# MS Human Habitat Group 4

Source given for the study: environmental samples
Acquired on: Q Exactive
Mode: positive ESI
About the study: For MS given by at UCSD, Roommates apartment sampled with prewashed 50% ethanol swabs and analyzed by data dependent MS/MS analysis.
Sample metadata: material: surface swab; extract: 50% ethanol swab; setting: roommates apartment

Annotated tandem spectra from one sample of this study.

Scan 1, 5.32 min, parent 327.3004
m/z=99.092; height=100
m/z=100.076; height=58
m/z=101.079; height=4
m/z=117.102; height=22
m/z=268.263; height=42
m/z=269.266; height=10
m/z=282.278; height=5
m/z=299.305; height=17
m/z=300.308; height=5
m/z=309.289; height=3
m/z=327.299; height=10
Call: C19H39N2O2+; most likely C19H38N2O2 as [M+H]+. No structure assigned. Estimated probability 0.97.
Assigned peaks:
99.092 C5H11N2+
100.076 C5H10NO+
117.102 C5H13N2O+
268.263 C17H34NO+ (C2H5NO lost)
282.278 C18H36NO+ (CH3NO lost)
299.305 C18H39N2O+ (CO lost)
327.299 precursor

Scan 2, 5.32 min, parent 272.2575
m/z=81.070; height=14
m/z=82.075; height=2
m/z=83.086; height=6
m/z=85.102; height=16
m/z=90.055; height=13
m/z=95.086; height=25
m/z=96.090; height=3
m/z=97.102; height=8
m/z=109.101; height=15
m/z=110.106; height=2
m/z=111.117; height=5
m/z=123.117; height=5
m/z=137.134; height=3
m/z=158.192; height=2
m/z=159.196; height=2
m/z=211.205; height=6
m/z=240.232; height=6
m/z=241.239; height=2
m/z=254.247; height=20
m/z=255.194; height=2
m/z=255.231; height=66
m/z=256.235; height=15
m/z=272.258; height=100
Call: Ion formula C16H34NO2+; adduct and structure open. Estimated probability 1.00.
Assigned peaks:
81.070 C6H9+ (C10H25NO2 lost)
83.086 C6H11+ (C10H23NO2 lost)
85.102 C6H13+ (C10H21NO2 lost)
90.055 C3H8NO2+ (C13H26 lost)
95.086 C7H11+ (C9H23NO2 lost)
97.102 C7H13+ (C9H21NO2 lost)
109.101 C8H13+ (C8H21NO2 lost)
111.117 C8H15+ (C8H19NO2 lost)
123.117 C9H15+ (C7H19NO2 lost)
211.205 C14H27O+ (C2H7NO lost)
240.232 C15H30NO+ (CH4O lost)
254.247 C16H32NO+ (H2O lost)
255.231 C16H31O2+ (NH3 lost)
272.258 precursor

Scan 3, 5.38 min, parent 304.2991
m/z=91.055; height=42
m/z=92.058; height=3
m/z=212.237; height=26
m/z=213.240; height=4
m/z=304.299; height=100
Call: Benzododecinium, CCCCCCCCCCCC[N+](C)(C)Cc1ccccc1 or a close isomer (C21H38N, [M]+). Class: Benzene and substituted derivatives. Estimated probability 0.97.
Assigned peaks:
91.055 C7H7+
212.237 C14H30N+ (C7H8 lost)
304.299 precursor
Structure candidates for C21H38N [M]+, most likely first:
0.97 Benzododecinium, CCCCCCCCCCCC[N+](C)(C)Cc1ccccc1
0.03 not listed

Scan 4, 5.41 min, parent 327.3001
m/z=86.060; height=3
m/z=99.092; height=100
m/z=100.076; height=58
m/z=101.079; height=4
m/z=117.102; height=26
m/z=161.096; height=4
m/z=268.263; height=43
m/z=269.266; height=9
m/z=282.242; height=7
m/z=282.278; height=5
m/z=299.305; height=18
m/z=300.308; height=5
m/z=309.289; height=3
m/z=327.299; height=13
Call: C19H39N2O2+; most likely C19H38N2O2 as [M+H]+. No structure assigned. Estimated probability 0.85.
Assigned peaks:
99.092 C5H11N2+
100.076 C5H10NO+
117.102 C5H13N2O+
161.096 C11H13O+ (C8H26N2O lost)
268.263 C17H34NO+ (C2H5NO lost)
282.242 C17H32NO2+ (C2H7N lost)
282.278 C18H36NO+ (CH3NO lost)
299.305 C18H39N2O+ (CO lost)
327.299 precursor

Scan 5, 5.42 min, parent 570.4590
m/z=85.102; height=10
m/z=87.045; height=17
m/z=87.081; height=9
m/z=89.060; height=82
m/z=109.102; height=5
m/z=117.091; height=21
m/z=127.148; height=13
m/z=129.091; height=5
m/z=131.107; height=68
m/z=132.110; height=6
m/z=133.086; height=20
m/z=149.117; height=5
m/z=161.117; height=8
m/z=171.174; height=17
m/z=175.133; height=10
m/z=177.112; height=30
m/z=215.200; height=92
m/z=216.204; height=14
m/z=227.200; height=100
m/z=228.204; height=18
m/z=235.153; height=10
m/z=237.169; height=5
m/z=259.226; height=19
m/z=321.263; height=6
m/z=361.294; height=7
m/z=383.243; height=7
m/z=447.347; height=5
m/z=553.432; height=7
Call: C29H64NO9+; most likely C29H60O9 as [M+NH4]+. No structure assigned. Estimated probability 0.99.
Assigned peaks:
85.102 C6H13+
87.045 C4H7O2+
87.081 C5H11O+
89.060 C4H9O2+
109.102 C8H13+
117.091 C6H13O2+
127.148 C9H19+
129.091 C7H13O2+
131.107 C7H15O2+
149.117 C7H17O3+
161.117 C8H17O3+
171.174 C11H23O+
175.133 C9H19O3+
177.112 C8H17O4+
215.200 C13H27O2+
227.200 C14H27O2+
235.153 C11H23O5+
237.169 C11H25O5+
259.226 C15H31O3+
321.263 C17H37O5+
553.432 C29H61O9+ (NH3 lost)

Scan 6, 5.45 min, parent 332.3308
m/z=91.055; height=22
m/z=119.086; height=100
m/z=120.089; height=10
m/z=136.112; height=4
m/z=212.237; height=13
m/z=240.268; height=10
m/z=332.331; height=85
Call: Ion formula C23H42N+; adduct and structure open. Class: Benzene and substituted derivatives. Estimated probability 1.00.
Assigned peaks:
91.055 C7H7+
119.086 C9H11+
212.237 C14H30N+ (C9H12 lost)
240.268 C16H34N+ (C7H8 lost)
332.331 precursor

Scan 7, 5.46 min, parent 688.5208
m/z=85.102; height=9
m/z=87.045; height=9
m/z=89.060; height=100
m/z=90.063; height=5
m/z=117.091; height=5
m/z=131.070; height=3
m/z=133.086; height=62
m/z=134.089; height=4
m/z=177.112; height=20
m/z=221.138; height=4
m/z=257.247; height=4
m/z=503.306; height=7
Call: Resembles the [M+NH4]+ spectrum of Polidocanol (CCCCCCCCCCCCOCCOCCOCCOCCOCCOCCOCCOCCOCCO, m/z 600.4681); the precursor differs by +C4H8O2. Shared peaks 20, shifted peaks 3. That gives C34H70O12 ([M+NH4]+). The formula is firmer than the structure.
Assigned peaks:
85.102 C6H13+
87.045 C4H7O2+
89.060 C4H9O2+
117.091 C6H13O2+
131.070 C6H11O3+
177.112 C8H17O4+
221.138 C10H21O5+
257.247 C16H33O2+
503.306 C22H47O12+ (C12H27N lost)

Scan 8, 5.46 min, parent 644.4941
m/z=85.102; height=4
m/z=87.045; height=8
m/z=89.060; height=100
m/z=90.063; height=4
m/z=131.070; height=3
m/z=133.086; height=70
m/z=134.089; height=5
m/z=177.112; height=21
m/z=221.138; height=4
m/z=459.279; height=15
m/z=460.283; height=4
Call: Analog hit: Polidocanol | CCCCCCCCCCCCOCCOCCOCCOCCOCCOCCOCCOCCOCCO | [M+NH4]+ | delta +44.0262 | +C2H4O. (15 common, 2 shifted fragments) Ion C32H70NO11+, neutral C32H66O11. The link is tentative.
Assigned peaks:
85.102 C6H13+
87.045 C4H7O2+
89.060 C4H9O2+
131.070 C6H11O3+
177.112 C8H17O4+
221.138 C10H21O5+
459.279 C20H43O11+ (C12H27N lost)

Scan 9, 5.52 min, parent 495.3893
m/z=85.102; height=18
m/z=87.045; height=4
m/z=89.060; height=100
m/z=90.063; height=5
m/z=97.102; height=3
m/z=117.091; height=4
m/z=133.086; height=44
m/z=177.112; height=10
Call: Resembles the [M+H]+ spectrum of Laureth-5 (CCCCCCCCCCCCOCCOCCOCCOCCOCCO, m/z 407.3367); the precursor differs by +C4H8O2. 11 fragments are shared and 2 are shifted. So [M+H]+ of C26H54O8. The scaffold is a hypothesis.
Assigned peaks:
85.102 C6H13+
87.045 C4H7O2+
89.060 C4H9O2+
97.102 C7H13+
117.091 C6H13O2+
177.112 C8H17O4+

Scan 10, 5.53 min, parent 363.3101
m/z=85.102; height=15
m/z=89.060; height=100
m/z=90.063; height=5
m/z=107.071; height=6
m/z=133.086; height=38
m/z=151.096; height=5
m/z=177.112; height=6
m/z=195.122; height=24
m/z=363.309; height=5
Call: Ion formula C20H43O5+; adduct and structure open. Class: Organooxygen compounds. Estimated probability 1.00.
Assigned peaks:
85.102 C6H13+
107.071 C4H11O3+
151.096 C6H15O4+
195.122 C8H19O5+ (C12H24 lost)
363.309 precursor

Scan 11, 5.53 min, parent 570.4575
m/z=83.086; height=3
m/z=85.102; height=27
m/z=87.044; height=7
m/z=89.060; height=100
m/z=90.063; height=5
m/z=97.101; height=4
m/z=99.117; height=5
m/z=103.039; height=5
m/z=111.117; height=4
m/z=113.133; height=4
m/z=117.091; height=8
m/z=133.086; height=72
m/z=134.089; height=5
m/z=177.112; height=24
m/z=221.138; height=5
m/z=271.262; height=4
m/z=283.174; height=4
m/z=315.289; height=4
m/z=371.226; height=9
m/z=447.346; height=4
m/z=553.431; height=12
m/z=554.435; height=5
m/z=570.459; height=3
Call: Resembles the [M+NH4]+ spectrum of Polidocanol (CCCCCCCCCCCCOCCOCCOCCOCCOCCOCCOCCOCCOCCO, m/z 600.4681); the precursor differs by -CH2O. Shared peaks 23, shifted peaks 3. Formula C29H60O9, [M+NH4]+. The link is tentative.
Assigned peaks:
83.086 C6H11+
85.102 C6H13+
87.044 C4H7O2+
89.060 C4H9O2+
97.101 C7H13+
99.117 C7H15+
111.117 C8H15+
113.133 C8H17+
117.091 C6H13O2+
177.112 C8H17O4+
221.138 C10H21O5+
271.262 C17H35O2+
283.174 C12H27O7+
553.431 C29H61O9+ (NH3 lost)
570.459 precursor

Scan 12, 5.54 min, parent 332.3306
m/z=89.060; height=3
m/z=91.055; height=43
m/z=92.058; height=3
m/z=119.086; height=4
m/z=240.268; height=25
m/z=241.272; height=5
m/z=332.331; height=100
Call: Benzyl-dimethyl-tetradecylammonium, CCCCCCCCCCCCCC[N+](C)(C)Cc1ccccc1 or a close isomer (C23H42N, [M]+). Estimated probability 0.94.
Assigned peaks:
91.055 C7H7+
119.086 C9H11+
240.268 C16H34N+ (C7H8 lost)
332.331 precursor
Structure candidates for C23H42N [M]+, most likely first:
0.94 Benzyl-dimethyl-tetradecylammonium, CCCCCCCCCCCCCC[N+](C)(C)Cc1ccccc1
0.06 not listed

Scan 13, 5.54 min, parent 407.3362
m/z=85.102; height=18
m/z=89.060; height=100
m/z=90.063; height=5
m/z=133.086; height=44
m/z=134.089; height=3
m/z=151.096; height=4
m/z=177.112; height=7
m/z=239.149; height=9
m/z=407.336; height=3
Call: Tentative: Laureth-5 (C22H46O6, [M+H]+), CCCCCCCCCCCCOCCOCCOCCOCCOCCO, or a close isomer. The spectrum does not place double bonds or branches.
Assigned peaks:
85.102 C6H13+
151.096 C6H15O4+
239.149 C10H23O6+ (C12H24 lost)
407.336 precursor

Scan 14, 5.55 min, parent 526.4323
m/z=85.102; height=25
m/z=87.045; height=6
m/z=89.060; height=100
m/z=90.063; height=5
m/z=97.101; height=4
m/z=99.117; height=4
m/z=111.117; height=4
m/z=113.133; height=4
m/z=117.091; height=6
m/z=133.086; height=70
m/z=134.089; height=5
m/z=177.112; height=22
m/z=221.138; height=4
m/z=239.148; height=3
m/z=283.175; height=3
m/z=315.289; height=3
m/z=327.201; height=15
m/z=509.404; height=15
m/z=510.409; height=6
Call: C27H60NO8+; most likely C27H56O8 as [M+NH4]+. No structure assigned. Class: Organooxygen compounds. Estimated probability 0.95.
Assigned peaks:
85.102 C6H13+
87.045 C4H7O2+
99.117 C7H15+
117.091 C6H13O2+
327.201 C14H31O8+ (C13H29N lost)
509.404 C27H57O8+ (NH3 lost)
Structure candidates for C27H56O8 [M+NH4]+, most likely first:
0.19 CCCCCCCCCCCCCOCCOCCOCCOCCOCCOCCOCCO
0.10 CCCCCCCCCCCC(C)OCCOCCOCCOCCOCCOCCOCCO (in silico)
0.71 not listed

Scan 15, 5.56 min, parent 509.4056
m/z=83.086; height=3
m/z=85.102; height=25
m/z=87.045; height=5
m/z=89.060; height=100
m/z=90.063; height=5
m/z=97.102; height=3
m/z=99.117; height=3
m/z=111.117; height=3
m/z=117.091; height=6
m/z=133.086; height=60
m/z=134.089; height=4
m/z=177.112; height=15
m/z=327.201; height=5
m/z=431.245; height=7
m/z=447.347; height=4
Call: C27H57O8+; most likely C27H56O8 as [M+H]+. No structure assigned. Class: Organooxygen compounds. Estimated probability 0.99.
Assigned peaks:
85.102 C6H13+
87.045 C4H7O2+
117.091 C6H13O2+
327.201 C14H31O8+ (C13H26 lost)
Structure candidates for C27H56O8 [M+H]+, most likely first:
0.13 CCCCCCCCCCCCCOCCOCCOCCOCCOCCOCCOCCO
0.09 CC(C)CCCCCCCCCCOCCOCCOCCOCCOCCOCCOCCO
0.78 not listed

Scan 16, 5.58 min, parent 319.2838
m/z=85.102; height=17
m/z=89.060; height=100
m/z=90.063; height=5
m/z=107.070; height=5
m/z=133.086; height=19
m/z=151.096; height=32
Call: Level 3: C18H38O4 | [M+H]+ | Triethylene Glycol Monododecyl Ether or isomer | CCCCCCCCCCCCOCCOCCOCCO Chain, branch and double-bond positions are not determined.
Assigned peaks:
85.102 C6H13+
107.070 C4H11O3+
151.096 C6H15O4+ (C12H24 lost)

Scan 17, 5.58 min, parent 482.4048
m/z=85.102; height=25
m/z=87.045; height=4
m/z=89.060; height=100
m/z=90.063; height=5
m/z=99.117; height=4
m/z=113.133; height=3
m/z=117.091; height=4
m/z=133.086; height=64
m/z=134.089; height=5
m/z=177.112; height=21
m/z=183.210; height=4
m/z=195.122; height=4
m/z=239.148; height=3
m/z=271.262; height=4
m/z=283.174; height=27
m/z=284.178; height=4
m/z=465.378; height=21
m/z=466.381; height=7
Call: C25H56NO7+; most likely C25H52O7 as [M+NH4]+. No structure assigned. Estimated probability 0.99.
Assigned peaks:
85.102 C6H13+
283.174 C12H27O7+ (C13H29N lost)
465.378 C25H53O7+ (NH3 lost)
Structure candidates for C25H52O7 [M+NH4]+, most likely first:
0.30 CCCCCCCCCCCCCOCCOCCOCCOCCOCCOCCO
0.09 CC(C)CCCCCCCCCCOCCOCCOCCOCCOCCOCCO
0.61 not listed

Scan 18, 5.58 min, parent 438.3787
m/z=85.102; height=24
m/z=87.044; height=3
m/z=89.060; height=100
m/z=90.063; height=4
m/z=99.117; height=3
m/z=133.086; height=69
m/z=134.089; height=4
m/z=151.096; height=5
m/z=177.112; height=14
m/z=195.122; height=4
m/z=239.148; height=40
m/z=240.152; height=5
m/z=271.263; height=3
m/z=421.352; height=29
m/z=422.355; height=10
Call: C23H52NO6+; most likely C23H48O6 as [M+NH4]+. No structure assigned. Class: Organooxygen compounds. Estimated probability 0.99.
Assigned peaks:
85.102 C6H13+
151.096 C6H15O4+
195.122 C8H19O5+
239.148 C10H23O6+ (C13H29N lost)
421.352 C23H49O6+ (NH3 lost)
Structure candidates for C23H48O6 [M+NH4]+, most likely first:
0.30 2-[2-[2-[2-(2-tridecoxyethoxy)ethoxy]ethoxy]ethoxy]ethanol, CCCCCCCCCCCCCOCCOCCOCCOCCOCCO
0.70 not listed

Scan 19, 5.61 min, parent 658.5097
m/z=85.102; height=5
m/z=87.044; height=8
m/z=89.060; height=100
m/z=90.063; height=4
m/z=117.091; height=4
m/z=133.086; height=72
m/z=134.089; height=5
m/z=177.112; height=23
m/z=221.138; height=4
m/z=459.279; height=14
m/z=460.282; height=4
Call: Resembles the [M+NH4]+ spectrum of Polidocanol (CCCCCCCCCCCCOCCOCCOCCOCCOCCOCCOCCOCCOCCO, m/z 600.4681); the precursor differs by +C3H6O. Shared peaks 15, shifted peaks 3. Formula C33H68O11, [M+NH4]+. The link is tentative.
Assigned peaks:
85.102 C6H13+
87.044 C4H7O2+
89.060 C4H9O2+
117.091 C6H13O2+
177.112 C8H17O4+
221.138 C10H21O5+

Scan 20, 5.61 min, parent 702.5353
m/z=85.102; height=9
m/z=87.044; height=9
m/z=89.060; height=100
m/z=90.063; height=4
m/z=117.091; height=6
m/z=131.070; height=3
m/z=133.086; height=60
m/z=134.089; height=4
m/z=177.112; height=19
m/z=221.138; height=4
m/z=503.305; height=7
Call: C35H76NO12+; most likely C35H72O12 as [M+NH4]+. No structure assigned. Class: Organooxygen compounds. Estimated probability 0.92.
Assigned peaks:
85.102 C6H13+
87.044 C4H7O2+
89.060 C4H9O2+
117.091 C6H13O2+
177.112 C8H17O4+
503.305 C22H47O12+ (C13H29N lost)
Structure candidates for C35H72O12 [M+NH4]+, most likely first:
0.30 CCCCCCCCCCCCCOCCOCCOCCOCCOCCOCCOCCOCCOCCOCCOCCO
0.08 CC(C)CCCCCCCCCCOCCOCCOCCOCCOCCOCCOCCOCCOCCOCCOCCO
0.62 not listed
